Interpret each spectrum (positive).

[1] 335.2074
335.206 ... 999 = precursor
289.202 ... 715 = C16H25N4O+
274.191 ... 158 = C16H24N3O+
70.065 ... 124 = C4H8N+
84.081 ... 103 = C5H10N+
83.060 ... 94 = C4H7N2+
188.105 ... 89 = C10H12N4+•
262.191 ... 68 = C15H24N3O+
124.076 ... 56 = C7H10NO+
173.095 ... 50
290.185 ... 43 = C16H24N3O2+
56.050 ... 42 = C3H6N+
119.074 ... 36
86.097 ... 36 = C5H12N+
95.060 ... 33 = C5H7N2+
151.989 ... 32
317.149 ... 32
92.064 ... 31
162.054 ... 30 = C9H8NO2+
71.049 ... 29
Interpretation: Level 4: C17H26N4O3 | [M+H]+. tR 219 s.

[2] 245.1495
86.096 ... 999 = C5H12N+
114.055 ... 294 = C5H8NO2+
86.060 ... 201 = C4H8NO+
182.117 ... 125 = C10H16NO2+
228.123 ... 101 = C11H18NO4+
69.070 ... 51
227.085 ... 48
132.102 ... 30 = C6H14NO2+
210.113 ... 24
98.060 ... 23
154.122 ... 21 = C9H16NO+
199.180 ... 15
70.065 ... 15 = C4H8N+
55.018 ... 13
126.055 ... 12 = C6H8NO2+
228.160 ... 12
81.070 ... 11
Interpretation: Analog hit: gamma-Glutamylleucine | CC(C)CC(NC(=O)CCC(N)C(=O)O)C(=O)O | [M+H]+ | delta -15.9949 | -O. (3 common, 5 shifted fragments) That gives C11H20N2O4 ([M+H]+). Treat the relationship as a lead only. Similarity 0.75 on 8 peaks. tR 233 s.

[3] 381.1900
317.174 ... 999 = C19H25O4+
345.169 ... 650 = C20H25O5+
271.168 ... 543 = C18H23O2+
363.179 ... 500 = C20H27O6+
109.101 ... 420 = C8H13+
119.086 ... 391 = C9H11+
289.180 ... 371 = C18H25O3+
81.070 ... 339 = C6H9+
93.070 ... 308 = C7H9+
299.163 ... 308 = C19H23O3+
381.192 ... 289 = precursor
84.081 ... 285
67.054 ... 255 = C5H7+
105.070 ... 251 = C8H9+
225.163 ... 244 = C17H21+
95.085 ... 236 = C7H11+
107.086 ... 225 = C8H11+
227.179 ... 219 = C17H23+
243.174 ... 216 = C17H23O+
137.096 ... 193 = C9H13O+
131.086 ... 192 = C10H11+
183.117 ... 167 = C14H15+
79.054 ... 161 = C6H7+
70.065 ... 159
143.085 ... 157 = C11H11+
335.185 ... 155 = C19H27O5+
253.158 ... 154 = C18H21O+
133.101 ... 151 = C10H13+
Interpretation: The ion is best explained as C20H29O7+. tR 235 s.

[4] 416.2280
381.190 ... 999 = C20H29O7+
345.168 ... 336 = C20H25O5+
363.180 ... 328 = C20H27O6+
317.175 ... 310 = C19H25O4+
86.096 ... 255
271.169 ... 249 = C18H23O2+
289.179 ... 239 = C18H25O3+
70.065 ... 235
119.086 ... 205 = C9H11+
84.081 ... 153
95.085 ... 143 = C7H11+
243.174 ... 141 = C17H23O+
299.163 ... 128 = C19H23O3+
107.085 ... 121 = C8H11+
225.164 ... 103 = C17H21+
91.064 ... 101
109.101 ... 101 = C8H13+
81.070 ... 89 = C6H9+
227.179 ... 89 = C17H23+
136.076 ... 89
105.070 ... 88 = C8H9+
143.086 ... 87 = C11H11+
116.070 ... 83
245.190 ... 81 = C17H25O+
93.070 ... 80 = C7H9+
223.108 ... 79
129.055 ... 77 = C6H9O3+
131.086 ... 73 = C10H11+
Interpretation: Ion formula C20H34NO8+; adduct and structure open. Likely class: Carboxylic acids and derivatives. (p = 0.91). tR 236 s.

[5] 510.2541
99.080 ... 999 = C6H11O+
159.101 ... 637 = C8H15O3+
304.175 ... 364 = C14H26NO6+
144.102 ... 214 = C7H14NO2+
127.075 ... 188 = C7H11O2+
69.070 ... 184 = C5H9+
111.044 ... 182 = C6H7O2+
129.055 ... 160 = C6H9O3+
83.049 ... 160 = C5H7O+
71.049 ... 128 = C4H7O+
272.148 ... 127 = C13H22NO5+
70.065 ... 111 = C4H8N+
85.028 ... 111 = C4H5O2+
67.054 ... 102 = C5H7+
176.128 ... 88 = C8H18NO3+
95.049 ... 56 = C6H7O+
84.081 ... 54 = C5H10N+
59.049 ... 53 = C3H7O+
213.123 ... 52
55.054 ... 48 = C4H7+
86.096 ... 47 = C5H12N+
171.066 ... 44 = C8H11O4+
112.075 ... 42 = C6H10NO+
116.071 ... 35
254.138 ... 32
57.034 ... 28
120.081 ... 27
136.075 ... 24
Interpretation: Level 4: C22H40NO12+. tR 237 s.

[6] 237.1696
59.049 ... 999 = C3H7O+
219.103 ... 288
103.075 ... 278 = C5H11O2+
193.087 ... 250
192.084 ... 113
147.092 ... 95
149.098 ... 90
191.081 ... 76
148.095 ... 66
105.070 ... 59 = C8H9+
79.054 ... 57 = C6H7+
117.091 ... 46 = C6H13O2+
131.086 ... 45
95.086 ... 44 = C7H11+
173.130 ... 43
191.107 ... 43
149.961 ... 42
217.096 ... 41
97.065 ... 40 = C6H9O+
219.136 ... 40
175.078 ... 38
81.070 ... 37
163.114 ... 36
112.884 ... 34
202.770 ... 34
120.081 ... 34
107.085 ... 33
55.054 ... 29
Interpretation: Ion C11H25O5+, likely [M+H]+ of C11H24O5; structure open. Likely class: Organooxygen compounds. (p = 0.91). tR 251 s.
Chance of each structure for C11H24O5 [M+H]+: COCCOCCCOCCOCCOC (in silico) (8%) | COCCOCCOCC(C)OCCOC (in silico) (5%) | something else (87%)

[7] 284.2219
284.222 ... 999 = precursor
266.211 ... 257 = C16H28NO2+
248.200 ... 104 = C16H26NO+
99.044 ... 91 = C5H7O2+
70.065 ... 63 = C4H8N+
79.054 ... 57 = C6H7+
69.070 ... 43 = C5H9+
105.070 ... 42 = C8H9+
96.081 ... 41 = C6H10N+
127.057 ... 37
156.011 ... 35
99.873 ... 35
108.081 ... 33 = C7H10N+
Interpretation: Ion C16H30NO3+, likely [M+H]+ of C16H29NO3; structure open. (p = 0.82). tR 255 s.

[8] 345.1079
327.097 ... 999 = C17H15N2O5+
309.087 ... 320 = C17H13N2O4+
299.104 ... 219
345.109 ... 217 = precursor
263.081 ... 138 = C16H11N2O2+
70.065 ... 107 = C4H8N+
251.081 ... 105 = C15H11N2O2+
281.091 ... 100 = C16H13N2O3+
135.080 ... 96 = C9H11O+
222.079 ... 93
55.054 ... 91 = C4H7+
182.060 ... 91 = C12H8NO+
93.070 ... 90 = C7H9+
86.096 ... 89
107.085 ... 85 = C8H11+
81.070 ... 79 = C6H9+
213.066 ... 76 = C12H9N2O2+
183.054 ... 74 = C11H7N2O+
291.075 ... 73 = C17H11N2O3+
97.065 ... 64 = C6H9O+
227.082 ... 63 = C13H11N2O2+
91.054 ... 63 = C7H7+
84.081 ... 62 = C5H10N+
79.054 ... 60 = C6H7+
195.054 ... 59 = C12H7N2O+
121.101 ... 59 = C9H13+
105.070 ... 58 = C8H9+
69.033 ... 57 = C4H5O+
Interpretation: Tentative composition C17H17N2O6+. (p = 0.54). tR 271 s.
Chance of each structure for C17H16N2O6 [M+H]+: O=CC(O)C(O)C(O)C(O)C(=O)c1nccc2c1[nH]c1ccccc12 (in silico) (8%) | O=Cc1cc2c([nH]c3ccccc32)c(C(=O)C(O)C(O)C(O)CO)n1 (in silico) (4%) | something else (88%)

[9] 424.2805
70.065 ... 999 = C4H8N+
213.123 ... 763 = C10H17N2O3+
116.071 ... 171 = C5H10NO2+
86.096 ... 166 = C5H12N+
371.257 ... 108 = C22H33N3O2+•
81.070 ... 49 = C6H9+
95.085 ... 49 = C7H11+
353.244 ... 42 = C19H33N2O4+
213.103 ... 37
121.101 ... 29
145.101 ... 27
79.054 ... 27
55.054 ... 25
67.054 ... 25
184.169 ... 25
95.049 ... 25
159.116 ... 25
99.080 ... 25
134.096 ... 25
129.132 ... 23
93.070 ... 23
341.088 ... 23
71.049 ... 23
173.132 ... 21
85.064 ... 21
91.066 ... 19
Interpretation: Ion C22H38N3O5+, likely [M+H]+ of C22H37N3O5; structure open. Likely class: Polypeptides. (p = 0.97). tR 332 s.

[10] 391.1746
277.107 ... 999 = C15H17O5+
292.130 ... 814 = C16H20O5+•
259.096 ... 576 = C15H15O4+
221.045 ... 185 = C11H9O5+
105.070 ... 77 = C8H9+
241.085 ... 74 = C15H13O3+
244.073 ... 73
81.070 ... 70 = C6H9+
355.263 ... 66
193.049 ... 61 = C10H9O4+
149.023 ... 60 = C8H5O3+
95.085 ... 54 = C7H11+
79.054 ... 51 = C6H7+
327.159 ... 47 = C20H23O4+
93.070 ... 47 = C7H9+
67.054 ... 44 = C5H7+
391.171 ... 41 = precursor
91.054 ... 40
119.086 ... 40
95.049 ... 39
145.101 ... 32
373.165 ... 31
157.101 ... 29
152.850 ... 28
133.101 ... 28
289.111 ... 27
57.070 ... 25
67.058 ... 22
Interpretation: Ion C21H27O7+, likely [M+H]+ of C21H26O7; structure open. (p = 0.82). tR 339 s.

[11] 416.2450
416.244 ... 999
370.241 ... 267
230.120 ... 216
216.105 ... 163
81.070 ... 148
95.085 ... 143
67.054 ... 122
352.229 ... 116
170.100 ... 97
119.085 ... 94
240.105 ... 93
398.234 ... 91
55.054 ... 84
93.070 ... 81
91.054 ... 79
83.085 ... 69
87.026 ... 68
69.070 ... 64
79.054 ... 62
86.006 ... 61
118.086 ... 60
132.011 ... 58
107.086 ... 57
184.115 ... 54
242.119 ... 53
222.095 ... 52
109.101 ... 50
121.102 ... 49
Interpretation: Not annotated. tR 346 s.

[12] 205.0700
85.028 ... 999 = C4H5O2+
127.039 ... 275 = C6H7O3+
109.028 ... 214 = C6H5O2+
69.034 ... 169 = C4H5O+
61.029 ... 144 = C2H5O2+
97.028 ... 135 = C5H5O2+
81.033 ... 57 = C5H5O+
145.050 ... 48 = C6H9O4+
99.044 ... 37
168.190 ... 28
59.943 ... 20
55.054 ... 20
55.967 ... 20
Interpretation: Ion formula C8H13O6+; adduct and structure open. (p = 1.00). tR 355 s.

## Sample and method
Organism or sample type: Mus musculus
Acquired on: Q Exactive
Preparation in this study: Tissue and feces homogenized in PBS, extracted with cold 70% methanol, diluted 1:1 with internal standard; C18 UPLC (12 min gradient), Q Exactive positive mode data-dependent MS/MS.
Genotype: heterozygous Baat knockout
Extract: 70% methanol
Material: feces
Study: BAAT knockout mouse metabolome
